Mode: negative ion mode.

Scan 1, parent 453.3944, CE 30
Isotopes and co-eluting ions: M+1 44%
59.014 (67)[C2H3O2-]  134.991 (54)  424.309 (52)  435.385 (82)[C28H51O3- (loss of H2O)]  453.397 (999)[C28H53O4- (precursor)]
The ion is C28H53O4-. Class: Fatty Acyls. Confidence 0.97. RT = 4.8 min

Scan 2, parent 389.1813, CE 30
59.014 (999)[C2H3O2-]  87.008 (62)[C3H3O3-]  122.953 (52)
The ion is C18H29O9-. Confidence 0.94. RT = 4.8 min

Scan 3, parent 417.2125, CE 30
57.034 (53)[C3H5O-]  59.014 (999)[C2H3O2-]  73.030 (71)[C3H5O2-]  87.009 (69)[C3H3O3-]  113.060 (62)[C6H9O2-]  270.768 (58)  399.291 (132)
The ion is C20H33O9-. Confidence 0.97. RT = 4.8 min

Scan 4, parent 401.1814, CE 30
59.014 (999)[C2H3O2-]  87.009 (215)[C3H3O3-]  97.066 (175)[C6H9O-]  292.799 (204)
The ion is C19H29O9-. Confidence 0.98. RT = 4.8 min

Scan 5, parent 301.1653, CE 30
59.014 (999)[C2H3O2-]  87.009 (277)[C3H3O3-]  110.057 (190)  221.038 (163)  255.236 (172)  283.195 (189)  301.166 (269)[C15H25O6- (precursor)]
The ion is C15H25O6-. Confidence 0.94. RT = 4.8 min

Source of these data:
Sample origin: Caenorhabditis elegans
Acquired on: Thermo Orbitrap ID-X Tribrid
Preparation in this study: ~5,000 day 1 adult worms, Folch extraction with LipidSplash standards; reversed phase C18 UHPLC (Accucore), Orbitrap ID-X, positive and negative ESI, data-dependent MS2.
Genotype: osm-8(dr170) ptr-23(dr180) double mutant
Time: day 1 adult
Method: negative mode lipidomics, C18
Medium: NGM plates with OP50, 51 mM NaCl
Material: whole worms (day 1 adults)
Dataset: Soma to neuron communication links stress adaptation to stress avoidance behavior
